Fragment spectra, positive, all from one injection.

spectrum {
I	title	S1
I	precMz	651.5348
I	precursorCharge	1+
91.0541 = 412 "C7H7+"
93.0697 = 280 "C7H9+"
95.0854 = 453 "C7H11+"
97.1011 = 174 "C7H13+"
105.0699 = 292 "C8H9+"
109.1012 = 318 "C8H13+"
117.0699 = 305 "C9H9+"
119.0856 = 323 "C9H11+"
131.0858 = 350 "C10H11+"
133.1015 = 186 "C10H13+"
145.1015 = 256 "C11H13+"
159.1171 = 180 "C12H15+"
341.3051 = 163 "C21H41O3+"
651.5354 = 999 "precursor"
}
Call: Likely formula C43H72O5 ([M+H-H2O]+, ion C43H71O4+). (p = 0.95). Observed at 48.7 min.

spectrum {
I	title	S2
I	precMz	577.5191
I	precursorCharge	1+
122.9844 = 55
134.9916 = 76
137.0608 = 50 "C8H9O2+"
149.1369 = 51
151.0341 = 62
165.1123 = 59 "C7H17O4+"
221.2629 = 60
239.2272 = 398
247.2475 = 181
265.2519 = 999 "C18H33O+"
266.2404 = 94
267.2600 = 41
321.3129 = 204
503.5855 = 167
}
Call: The ion is C37H69O4+. (p = 0.91). Observed at 48.8 min.

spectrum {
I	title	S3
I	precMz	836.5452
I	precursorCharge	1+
91.0539 = 94 "C7H7+"
93.0696 = 69 "C7H9+"
95.0854 = 131 "C7H11+"
105.0698 = 75 "C8H9+"
109.1011 = 82 "C8H13+"
117.0699 = 71 "C9H9+"
119.0856 = 79 "C9H11+"
131.0855 = 111 "C10H11+"
145.1014 = 73 "C11H13+"
184.0735 = 715
341.3054 = 251 "C21H41O3+"
354.3005 = 77 "C21H40NO3+"
385.2736 = 79 "C25H37O3+"
651.5343 = 999
}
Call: [M+H]+ of PS 40:6, C46H78NO10P (rule-based lipid annotation). Only the total of carbons and double bonds is known. Observed at 49.8 min.

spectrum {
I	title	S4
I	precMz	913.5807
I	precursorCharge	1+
184.0737 = 57
185.1319 = 57 "C14H17+"
201.1644 = 66 "C15H21+"
213.1642 = 49 "C16H21+"
215.1794 = 51 "C16H23+"
283.0177 = 52
295.2416 = 179 "C22H31+"
313.2527 = 450 "C22H33O+"
329.2467 = 55 "C22H33O2+"
335.0727 = 45
341.3054 = 505 "C21H41O3+"
369.2791 = 999 "C25H37O2+"
387.2899 = 113 "C25H39O3+"
653.5505 = 536
}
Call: Likely formula C49H85O13P ([M+H]+, ion C49H86O13P+). Class: Glycerophospholipids. (p = 0.98). Observed at 50.4 min.

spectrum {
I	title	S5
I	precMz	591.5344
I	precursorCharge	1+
95.0854 = 325 "C7H11+"
97.1011 = 168 "C7H13+"
109.1012 = 247 "C8H13+"
111.1169 = 89 "C8H15+"
121.1013 = 127 "C9H13+"
123.1170 = 124 "C9H15+"
135.1171 = 128 "C10H15+"
137.1328 = 61 "C10H17+"
149.1328 = 65 "C11H17+"
151.1482 = 44 "C11H19+"
247.2423 = 49 "C18H31+"
253.2531 = 53 "C17H33O+"
265.2528 = 102 "C18H33O+"
591.5356 = 999 "precursor"
}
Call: The ion is C38H71O4+. Class: Glycerolipids. (p = 1.00). Observed at 50.7 min.

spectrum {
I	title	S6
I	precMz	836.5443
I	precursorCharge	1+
91.0539 = 64 "C7H7+"
93.0697 = 52 "C7H9+"
95.0853 = 100 "C7H11+"
105.0697 = 50 "C8H9+"
109.1012 = 53 "C8H13+"
119.0856 = 73 "C9H11+"
131.0856 = 66 "C10H11+"
133.1013 = 51 "C10H13+"
145.1015 = 57 "C11H13+"
184.0735 = 371
207.9980 = 70
341.3052 = 220 "C21H41O3+"
385.2740 = 54 "C25H37O3+"
651.5345 = 999
}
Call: phosphatidylserine; PS 40:6; C46H78NO10P; [M+H]+. Only the total of carbons and double bonds is known. Observed at 50.8 min.

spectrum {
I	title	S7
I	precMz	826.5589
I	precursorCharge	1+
91.0538 = 205 "C7H7+"
93.0700 = 142 "C7H9+"
95.0854 = 362 "C7H11+"
97.1014 = 104 "C7H13+"
102.0549 = 316 "C4H8NO2+"
105.0697 = 135 "C8H9+"
109.1011 = 195 "C8H13+"
119.0856 = 212 "C9H11+"
121.1012 = 116 "C9H13+"
131.0853 = 115 "C10H11+"
133.1015 = 166 "C10H13+"
184.0735 = 746 "C5H15NO4P+"
203.1801 = 214 "C15H23+"
341.3054 = 999 "C21H41O3+"
}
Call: Lipid PS 39:4 (C45H80NO10P, [M+H]+); chains and positions are not fixed. (p = 0.93). Observed at 51.1 min.

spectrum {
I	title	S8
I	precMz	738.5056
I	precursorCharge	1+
91.0541 = 73 "C7H7+"
95.0854 = 107 "C7H11+"
109.1012 = 72 "C8H13+"
119.0857 = 76 "C9H11+"
131.0857 = 94 "C10H11+"
145.1014 = 68 "C11H13+"
184.0736 = 614 "C5H15NO4P+"
201.1642 = 67 "C15H21+"
239.2369 = 86 "C16H31O+"
313.2741 = 798 "C19H37O3+"
328.2640 = 72 "C22H34NO+"
367.2844 = 65 "C22H39O4+"
597.4880 = 999 "C39H65O4+ loss of C2H8NO4P"
640.4454 = 96
}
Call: The ion is C41H73NO8P+. Class: Glycerophospholipids. (p = 1.00). Observed at 51.2 min.

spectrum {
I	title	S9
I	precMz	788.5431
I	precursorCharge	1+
95.0854 = 70 "C7H11+"
97.1011 = 33
109.1013 = 49 "C8H13+"
121.1014 = 32
123.1169 = 36
184.0737 = 384
263.2375 = 41 "C18H31O+"
265.2528 = 53 "C18H33O+"
337.2749 = 30
339.2897 = 35
341.3057 = 43 "C21H41O3+"
350.2695 = 33
603.5352 = 999 "C39H71O4+ loss of C3H8NO6P"
690.4615 = 133 "C40H67O7P+•"
}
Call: [M+H]+ of PS 36:2, C42H78NO10P (rule-based lipid annotation). Only the total of carbons and double bonds is known. Observed at 51.2 min.

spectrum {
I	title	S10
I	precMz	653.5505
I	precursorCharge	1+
91.0540 = 286 "C7H7+"
93.0697 = 209 "C7H9+"
95.0854 = 411 "C7H11+"
97.1010 = 141 "C7H13+"
105.0698 = 254 "C8H9+"
107.0855 = 131 "C8H11+"
109.1012 = 254 "C8H13+"
119.0857 = 284 "C9H11+"
123.1170 = 136 "C9H15+"
131.0857 = 215 "C10H11+"
133.1014 = 192 "C10H13+"
145.1013 = 167 "C11H13+"
341.3058 = 131 "C21H41O3+"
653.5502 = 999 "precursor"
}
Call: The ion is C43H73O4+. Class: Glycerolipids. (p = 0.98). Observed at 51.4 min.

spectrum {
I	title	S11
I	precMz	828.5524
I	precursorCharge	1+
91.0541 = 52 "C7H7+"
93.0697 = 34
95.0853 = 53 "C7H11+"
105.0698 = 33
109.1011 = 40 "C8H13+"
117.0699 = 28
119.0857 = 27
131.0857 = 38
146.9819 = 999 "C2H5NaO4P+"
184.0737 = 70
441.2381 = 38
513.2377 = 80 "C27H39NaO6P+"
623.5037 = 142
645.4856 = 594
}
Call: Lipid PC 38:6 (C46H80NO8P, [M+Na]+); chains and positions are not fixed. (p = 0.92). Observed at 52.0 min.

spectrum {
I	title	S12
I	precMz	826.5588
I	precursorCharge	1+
95.0853 = 72 "C7H11+"
102.0549 = 222 "C4H8NO2+"
105.0695 = 61 "C8H9+"
109.1014 = 58 "C8H13+"
119.0854 = 70 "C9H11+"
133.1011 = 84 "C10H13+"
184.0733 = 214 "C5H15NO4P+"
203.1795 = 155 "C15H23+"
267.2675 = 65 "C18H35O+"
269.2258 = 78 "C20H29+"
287.2374 = 56 "C20H31O+"
341.3053 = 999 "C21H41O3+"
388.2837 = 56 "C24H38NO3+"
627.5350 = 896 "C41H71O4+ loss of C4H10NO6P"
}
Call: Likely formula C45H80NO10P ([M+H]+, ion C45H81NO10P+). Class: Glycerophospholipids. (p = 0.96). Observed at 52.1 min.
Chance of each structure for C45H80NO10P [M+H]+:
  0.24 CCCCCC=CCC=CCC=CCC=CCCCC(=O)OC(COC(=O)CCCCCCCCCCCCCCCCC)COP(=O)(O)OCCNCC(=O)O
  0.76 none of these

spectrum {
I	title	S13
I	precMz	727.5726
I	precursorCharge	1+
146.9819 = 314 "C2H5NaO4P+"
522.5250 = 96 "C34H68NO2+"
544.5071 = 999
668.4992 = 545 "C36H72NNaO6P+ loss of C3H9N"
727.5729 = 38 "precursor"
}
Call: Likely formula C39H81N2O6P ([M+Na]+, ion C39H81N2NaO6P+). (p = 0.94). Observed at 52.4 min.

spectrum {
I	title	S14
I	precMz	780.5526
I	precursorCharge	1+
146.9820 = 616 "C2H5NaO4P+"
184.0737 = 337
185.0774 = 21
467.2550 = 25
575.5042 = 353 "C37H67O4+"
597.4858 = 999
721.4783 = 631 "C39H71NaO8P+ loss of C3H9N"
780.5519 = 404 "precursor"
}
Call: Likely formula C42H80NO8P ([M+Na]+, ion C42H80NNaO8P+). Class: Glycerophospholipids. (p = 0.96). Observed at 52.8 min.

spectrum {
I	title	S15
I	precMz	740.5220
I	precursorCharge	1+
91.0541 = 59 "C7H7+"
93.0698 = 45 "C7H9+"
95.0854 = 96 "C7H11+"
105.0699 = 49 "C8H9+"
109.1012 = 75 "C8H13+"
119.0857 = 82 "C9H11+"
133.1014 = 68 "C10H13+"
184.0737 = 235 "C5H15NO4P+"
203.1798 = 135 "C15H23+"
239.2374 = 89 "C16H31O+"
313.2743 = 856 "C19H37O3+"
330.2799 = 83 "C22H36NO+"
367.2849 = 61 "C22H39O4+"
599.5041 = 999 "C39H67O4+ loss of C2H8NO4P"
}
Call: The ion is C41H75NO8P+. Class: Glycerophospholipids. (p = 1.00). Observed at 53.5 min.

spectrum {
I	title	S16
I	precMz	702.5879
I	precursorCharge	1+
184.0737 = 382 "C9H12O4+•"
256.2639 = 102 "C16H34NO+"
266.2847 = 105 "C18H36N+"
284.2952 = 232 "C18H38NO+"
302.3054 = 103 "C18H40NO2+"
504.5151 = 52 "C34H66NO+ loss of C6H14O7"
522.5251 = 999 "C34H68NO2+ loss of C6H12O6"
540.5362 = 46
}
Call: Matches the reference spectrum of HexCer 34:0;O2: C40H79NO8, ion [M+H]+. Class: hexosylceramide. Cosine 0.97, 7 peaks. Observed at 53.7 min.

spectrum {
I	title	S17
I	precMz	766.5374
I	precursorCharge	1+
91.0540 = 61 "C7H7+"
95.0854 = 97 "C7H11+"
105.0699 = 54 "C8H9+"
109.1012 = 65 "C8H13+"
119.0857 = 77 "C9H11+"
121.1012 = 63 "C9H13+"
133.1014 = 67 "C10H13+"
135.1171 = 57 "C10H15+"
184.0736 = 252 "C5H15NO4P+"
203.1799 = 93 "C15H23+"
265.2529 = 81 "C18H33O+"
330.2798 = 56 "C22H36NO+"
339.2898 = 572 "C21H39O3+"
625.5196 = 999 "C41H69O4+ loss of C2H8NO4P"
}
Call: The ion is C43H77NO8P+. (p = 1.00). Observed at 53.9 min.

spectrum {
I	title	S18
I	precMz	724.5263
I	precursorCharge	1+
93.0697 = 72 "C7H9+"
95.0854 = 99 "C7H11+"
107.0855 = 74 "C8H11+"
109.1011 = 69 "C8H13+"
119.0856 = 67 "C9H11+"
121.1012 = 91 "C9H13+"
129.0548 = 113 "C6H9O3+"
133.1013 = 80 "C10H13+"
135.1171 = 61 "C10H15+"
203.1798 = 71 "C15H23+"
266.2847 = 160 "C18H36N+"
335.2583 = 84 "C21H35O3+"
361.2740 = 999 "C23H37O3+"
364.2612 = 304 "C18H39NO4P+"
}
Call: The ion is C41H75NO7P+. Class: Glycerophospholipids. (p = 1.00). Observed at 54.9 min.

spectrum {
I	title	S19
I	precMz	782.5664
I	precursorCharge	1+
146.9820 = 736 "C2H5NaO4P+"
184.0737 = 205
441.2388 = 22
467.2541 = 37
577.5197 = 390
599.5015 = 999 "C37H68NaO4+ loss of C5H14NO4P"
723.4946 = 727 "C39H73NaO8P+ loss of C3H9N"
782.5676 = 485 "precursor"
}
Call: Lipid PC 34:1 (C42H82NO8P, [M+Na]+); chains and positions are not fixed. (p = 0.97). Observed at 55.2 min.

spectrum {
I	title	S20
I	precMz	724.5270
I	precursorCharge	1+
93.0698 = 75 "C7H9+"
95.0854 = 95 "C7H11+"
105.0699 = 89 "C8H9+"
107.0856 = 69 "C8H11+"
119.0857 = 149 "C9H11+"
121.1013 = 89 "C9H13+"
129.0549 = 104 "C6H9O3+"
131.0857 = 67 "C10H11+"
133.1014 = 104 "C10H13+"
203.1799 = 186 "C15H23+"
266.2849 = 198 "C18H36N+"
269.2267 = 83 "C20H29+"
361.2743 = 999 "C23H37O3+"
364.2617 = 373 "C18H39NO4P+"
}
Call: The ion is C41H75NO7P+. Class: Glycerophospholipids. (p = 1.00). Observed at 55.9 min.

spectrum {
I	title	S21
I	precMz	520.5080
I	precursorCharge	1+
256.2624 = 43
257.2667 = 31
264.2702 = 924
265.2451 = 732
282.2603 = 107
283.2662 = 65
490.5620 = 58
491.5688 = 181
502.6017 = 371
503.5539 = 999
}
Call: ceramide; Cer 18:1;O2/16:0; C34H67NO3; [M+H-H2O]+. Observed at 55.9 min.

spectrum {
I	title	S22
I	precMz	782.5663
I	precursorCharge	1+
124.9999 = 38
146.9820 = 680 "C2H5NaO4P+"
184.0736 = 999
265.2530 = 24
467.2541 = 35
577.5195 = 350
599.5014 = 457 "C37H68NaO4+ loss of C5H14NO4P"
723.4947 = 98 "C39H73NaO8P+ loss of C3H9N"
782.5679 = 29 "precursor"
}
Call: The ion is C42H82NNaO8P+. Class: Glycerophospholipids. (p = 0.97). Observed at 56.2 min.

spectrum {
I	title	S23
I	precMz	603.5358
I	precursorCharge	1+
93.0698 = 120 "C7H9+"
95.0854 = 593 "C7H11+"
97.1011 = 316 "C7H13+"
107.0856 = 137 "C8H11+"
109.1013 = 413 "C8H13+"
111.1169 = 185 "C8H15+"
121.1013 = 382 "C9H13+"
123.1171 = 155 "C9H15+"
135.1172 = 392 "C10H15+"
149.1328 = 230 "C11H17+"
163.1484 = 104 "C12H19+"
247.2426 = 201 "C18H31+"
265.2530 = 438 "C18H33O+"
603.5354 = 999 "precursor"
}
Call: Likely formula C39H72O5 ([M+H-H2O]+, ion C39H71O4+). Class: Glycerolipids. (p = 0.96). Observed at 56.4 min.

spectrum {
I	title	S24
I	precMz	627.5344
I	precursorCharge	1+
91.0541 = 253 "C7H7+"
93.0698 = 151 "C7H9+"
95.0854 = 379 "C7H11+"
97.1011 = 133 "C7H13+"
105.0699 = 218 "C8H9+"
109.1013 = 235 "C8H13+"
119.0857 = 320 "C9H11+"
121.1012 = 129 "C9H13+"
123.1170 = 133 "C9H15+"
133.1014 = 239 "C10H13+"
203.1799 = 243 "C15H23+"
341.3056 = 999 "C21H41O3+"
395.3162 = 114 "C24H43O4+"
627.5353 = 267 "precursor"
}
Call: Likely formula C41H72O5 ([M+H-H2O]+, ion C41H71O4+). Class: Glycerolipids. (p = 0.95). Observed at 56.7 min.

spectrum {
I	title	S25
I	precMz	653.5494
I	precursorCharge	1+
91.0541 = 934 "C7H7+"
93.0698 = 581 "C7H9+"
95.0854 = 999 "C7H11+"
97.1012 = 278 "C7H13+"
105.0699 = 649 "C8H9+"
107.0856 = 343 "C8H11+"
109.1012 = 557 "C8H13+"
117.0700 = 543 "C9H9+"
119.0857 = 582 "C9H11+"
121.1013 = 226 "C9H13+"
131.0858 = 779 "C10H11+"
133.1015 = 390 "C10H13+"
145.1015 = 431 "C11H13+"
159.1171 = 246 "C12H15+"
}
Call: The ion is C43H73O4+. Class: Glycerolipids. (p = 0.98). Observed at 57.1 min.

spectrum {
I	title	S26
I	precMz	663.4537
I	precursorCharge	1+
439.2039 = 177 "C26H32O4P+"
495.2664 = 999 "C30H40O4P+ loss of C12H24"
551.3298 = 670 "C34H48O4P+ loss of C8H16"
607.3925 = 155 "C38H56O4P+ loss of C4H8"
}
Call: [M+H]+ of Tris(2,4-di-tert-butylphenyl)phosphate (C42H63O4P); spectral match. CC(C)(C)c1ccc(OP(=O)(Oc2ccc(C(C)(C)C)cc2C(C)(C)C)Oc2ccc(C(C)(C)C)cc2C(C)(C)C)c(C(C)(C)C)c1. Class: Organic acids and derivatives > Organic phosphoric acids and derivatives. Observed at 58.6 min.

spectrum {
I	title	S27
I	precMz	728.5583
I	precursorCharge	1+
95.0854 = 70 "C7H11+"
109.1012 = 53 "C8H13+"
121.1013 = 45 "C9H13+"
123.1170 = 34
161.1326 = 38
266.2850 = 40 "C18H36N+"
273.2581 = 43 "C20H33+"
294.3159 = 81 "C20H40N+"
337.2744 = 999 "C21H37O3+"
339.2896 = 318 "C21H39O3+"
364.2614 = 70 "C18H39NO4P+"
365.3054 = 327 "C23H41O3+"
390.2770 = 51 "C20H41NO4P+"
392.2929 = 170 "C20H43NO4P+"
}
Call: Likely formula C41H78NO7P ([M+H]+, ion C41H79NO7P+). Class: Glycerophospholipids. (p = 0.99). Observed at 58.9 min.

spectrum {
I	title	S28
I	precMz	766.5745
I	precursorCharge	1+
121.1013 = 27
146.9821 = 23
184.0737 = 302 "C5H15NO4P+"
185.0772 = 36
186.0780 = 30
203.1799 = 29
280.3002 = 43 "C19H38N+"
361.2742 = 155 "C23H37O3+"
375.2899 = 45 "C24H39O3+"
378.2774 = 172 "C19H41NO4P+"
389.3057 = 999 "C25H41O3+"
406.3085 = 53 "C21H45NO4P+"
668.4774 = 55
707.4990 = 64 "C41H72O7P+ loss of C3H9N"
}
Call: The ion is C44H81NO7P+. Class: Glycerophospholipids. (p = 0.99). Observed at 59.0 min.

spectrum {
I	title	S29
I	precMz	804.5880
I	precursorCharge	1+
91.0541 = 199 "C7H7+"
95.0854 = 209 "C7H11+"
119.0857 = 202 "C9H11+"
121.1012 = 178 "C9H13+"
131.0858 = 234 "C10H11+"
133.1014 = 191 "C10H13+"
184.0737 = 857 "C5H15NO4P+"
294.3159 = 178 "C20H40N+"
359.2585 = 696 "C23H35O3+"
387.2899 = 494 "C25H39O3+"
392.2928 = 332 "C20H43NO4P+"
413.3057 = 999 "C27H41O3+"
446.3400 = 315 "C24H49NO4P+"
605.5515 = 534 "C39H73O4+ loss of C8H10NO3P"
}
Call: The ion is C47H83NO7P+. (p = 0.94). Observed at 59.5 min.

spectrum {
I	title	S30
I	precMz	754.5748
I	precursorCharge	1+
93.0698 = 39
95.0854 = 82 "C7H11+"
107.0856 = 33
109.1013 = 48 "C8H13+"
121.1013 = 43 "C9H13+"
123.1170 = 23
135.1172 = 24
163.1485 = 25
294.3160 = 111 "C20H40N+"
363.2903 = 999 "C23H39O3+"
364.2609 = 29
391.3216 = 157 "C25H43O3+"
392.2931 = 186 "C20H43NO4P+"
}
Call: The ion is C43H81NO7P+. Class: Glycerophospholipids. (p = 1.00). Observed at 59.6 min.

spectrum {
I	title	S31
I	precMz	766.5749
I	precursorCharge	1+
91.0541 = 82 "C7H7+"
95.0854 = 100 "C7H11+"
119.0857 = 129 "C9H11+"
121.1013 = 84 "C9H13+"
129.0549 = 94 "C6H9O3+"
133.1015 = 104 "C10H13+"
146.9821 = 118
184.0738 = 439 "C5H15NO4P+"
203.1799 = 191 "C15H23+"
308.3318 = 232 "C21H42N+"
361.2743 = 999 "C23H37O3+"
406.3088 = 429 "C21H45NO4P+"
668.4763 = 141 "C38H69O7P+•"
707.5005 = 107 "C41H72O7P+ loss of C3H9N"
}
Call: The ion is C44H81NO7P+. Class: Glycerophospholipids. (p = 1.00). Observed at 60.0 min.

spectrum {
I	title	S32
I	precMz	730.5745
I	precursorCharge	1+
95.0854 = 34
97.1011 = 27
109.1012 = 27
121.1012 = 24
135.1171 = 25
266.2848 = 71 "C18H36N+"
293.2844 = 35
294.3158 = 20
313.2743 = 40 "C19H37O3+"
339.2898 = 304 "C21H39O3+"
364.2619 = 150 "C18H39NO4P+"
367.3213 = 999 "C23H43O3+"
392.2929 = 48 "C20H43NO4P+"
}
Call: The ion is C41H81NO7P+. Class: Glycerophospholipids. (p = 0.99). Observed at 60.4 min.

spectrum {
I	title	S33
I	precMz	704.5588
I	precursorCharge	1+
95.0854 = 25 "C7H11+"
109.1013 = 21 "C8H13+"
184.0737 = 43 "C5H15NO4P+"
239.2375 = 24 "C16H31O+"
257.2482 = 45 "C16H33O2+"
294.3160 = 66 "C20H40N+"
313.2743 = 999 "C19H37O3+"
341.3056 = 154 "C21H41O3+"
364.2616 = 22 "C18H39NO4P+"
392.2930 = 158 "C20H43NO4P+"
}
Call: PE O-34:1, C39H78NO7P, [M+H]+ (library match). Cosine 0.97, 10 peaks. Observed at 60.4 min.

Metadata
Organism or sample type: Homo sapiens
MS platform: LTQ Orbitrap Velos
Preparation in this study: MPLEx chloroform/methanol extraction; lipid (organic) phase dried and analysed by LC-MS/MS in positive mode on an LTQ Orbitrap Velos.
This injection: material: Calu-3 2B4 cells; method: lipidomics, positive mode; time: 18 hours; treatment: mock infection
Title: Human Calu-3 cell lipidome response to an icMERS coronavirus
